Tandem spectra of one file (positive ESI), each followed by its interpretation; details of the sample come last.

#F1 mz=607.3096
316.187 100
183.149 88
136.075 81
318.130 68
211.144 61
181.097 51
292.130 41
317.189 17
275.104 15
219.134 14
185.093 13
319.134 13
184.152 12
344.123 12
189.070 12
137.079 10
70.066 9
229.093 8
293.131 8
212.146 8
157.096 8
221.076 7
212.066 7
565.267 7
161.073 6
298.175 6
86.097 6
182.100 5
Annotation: C28H43N6O9+; most likely C28H42N6O9 as [M+H]+. No structure assigned. Likely class: Polypeptides. tR 154 s.
Possible structures for C28H42N6O9 [M+H]+ (probability): CC(C)CC(NC(=O)C1CCCN1C(=O)C(CCC(N)=O)NC(=O)C(N)Cc1ccc(O)cc1)C(=O)NC(CO)C(=O)O (in silico) 0.08; CCC(C)C(NC(=O)C1CCCN1C(=O)C(CCC(N)=O)NC(=O)C(N)Cc1ccc(O)cc1)C(=O)NC(CO)C(=O)O (in silico) 0.05; something else 0.87
Peak formulas, by exact mass: 86.097 C5H12N+; 136.075 C8H10NO+; 181.097 C9H13N2O2+; 183.149 C10H19N2O+; 185.093 C8H13N2O3+; 189.070 C15H9+; 211.144 C11H19N2O2+; 212.066 C8H10N3O4+; 219.134 C9H19N2O4+; 221.076 C7H13N2O6+; 275.104 C15H11N6+; 292.130 C14H18N3O4+; 316.187 C14H26N3O5+; 318.130 C12H20N3O7+; 344.123 C17H18N3O5+

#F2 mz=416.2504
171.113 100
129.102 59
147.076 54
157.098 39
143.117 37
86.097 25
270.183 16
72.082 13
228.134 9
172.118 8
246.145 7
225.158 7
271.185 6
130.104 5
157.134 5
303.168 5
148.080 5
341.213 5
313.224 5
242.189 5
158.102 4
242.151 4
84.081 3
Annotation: C18H34N5O6+; most likely C18H33N5O6 as [M+H]+. No structure assigned. Likely class: Polypeptides. tR 124 s.
Possible structures for C18H33N5O6 [M+H]+ (probability): CCC(C)C(N)C(=O)NCC(=O)NC(C(=O)NC(C)C(=O)NCC(=O)O)C(C)C 0.19; CC(C)CC(N)C(=O)NCC(=O)NC(C(=O)NC(C)C(=O)NCC(=O)O)C(C)C (in silico) 0.16; something else 0.65
Peak formulas, by exact mass: 86.097 C5H12N+; 147.076 C5H11N2O3+; 157.098 C7H13N2O2+; 157.134 C8H17N2O+; 171.113 C8H15N2O2+; 228.134 C10H18N3O3+; 242.151 C11H20N3O3+; 246.145 C10H20N3O4+; 313.224 C15H29N4O3+

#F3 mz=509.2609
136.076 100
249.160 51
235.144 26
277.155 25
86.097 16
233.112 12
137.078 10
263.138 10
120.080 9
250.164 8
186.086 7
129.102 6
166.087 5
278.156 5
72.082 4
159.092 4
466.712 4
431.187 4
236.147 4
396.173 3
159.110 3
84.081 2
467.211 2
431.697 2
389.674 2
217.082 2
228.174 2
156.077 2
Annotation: C24H37N4O8+; most likely C24H36N4O8 as [M+H]+. No structure assigned. Likely class: Polypeptides. tR 157 s.
Peak formulas, by exact mass: 72.082 C4H10N+; 86.097 C5H12N+; 136.076 C8H10NO+; 166.087 C9H12NO2+; 186.086 C7H12N3O3+; 233.112 C9H17N2O5+; 235.144 C13H19N2O2+; 249.160 C14H21N2O2+; 277.155 C15H21N2O3+

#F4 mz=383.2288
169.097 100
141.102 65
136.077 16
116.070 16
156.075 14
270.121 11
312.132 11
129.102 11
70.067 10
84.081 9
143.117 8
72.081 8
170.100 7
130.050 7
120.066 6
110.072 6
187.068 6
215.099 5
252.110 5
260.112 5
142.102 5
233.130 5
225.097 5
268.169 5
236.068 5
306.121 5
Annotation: C18H31N4O5+; most likely C18H30N4O5 as [M+H]+. No structure assigned. Likely class: Polypeptides. tR 139 s.
Possible structures for C18H30N4O5 [M+H]+ (probability): CC(N)C(=O)N1CCCC1C(=O)NC(C(=O)N1CCCC1C(=O)O)C(C)C (in silico) 0.08; CC(NC(=O)C1CCCN1)C(=O)NC(C(=O)N1CCCC1C(=O)O)C(C)C (in silico) 0.06; something else 0.86
Peak formulas, by exact mass: 72.081 C4H10N+; 84.081 C5H10N+; 110.072 C5H8N3+; 116.070 C5H10NO2+; 130.050 C5H8NO3+; 136.077 C8H10NO+; 141.102 C7H13N2O+; 143.117 C7H15N2O+; 169.097 C8H13N2O2+; 270.121 C12H18N2O5+•

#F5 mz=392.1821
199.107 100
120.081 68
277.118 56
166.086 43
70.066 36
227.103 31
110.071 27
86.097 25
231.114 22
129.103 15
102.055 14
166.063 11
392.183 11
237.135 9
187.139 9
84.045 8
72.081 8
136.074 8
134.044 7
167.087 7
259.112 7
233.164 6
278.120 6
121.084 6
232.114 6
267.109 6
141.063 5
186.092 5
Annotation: C19H26N3O6+; most likely C19H25N3O6 as [M+H]+. No structure assigned. Likely class: Carboxylic acids and derivatives. tR 152 s.
Peak formulas, by exact mass: 72.081 C4H10N+; 84.045 C4H6NO+; 86.097 C5H12N+; 102.055 C4H8NO2+; 110.071 C5H8N3+; 166.063 C9H10O3+•; 166.086 C9H12NO2+; 186.092 C12H12NO+; 199.107 C9H15N2O3+; 227.103 C10H15N2O4+; 233.164 C14H21N2O+; 277.118 C14H17N2O4+; 392.183 C19H26N3O6+ precursor

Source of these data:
Species: Mus musculus
Mass spectrometer: impact
Preparation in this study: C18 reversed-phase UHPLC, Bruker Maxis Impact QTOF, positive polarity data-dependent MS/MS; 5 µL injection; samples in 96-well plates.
Sample metadata: method: C18 RP-UHPLC, Bruker Maxis Impact, positive mode LC-MS/MS
Repository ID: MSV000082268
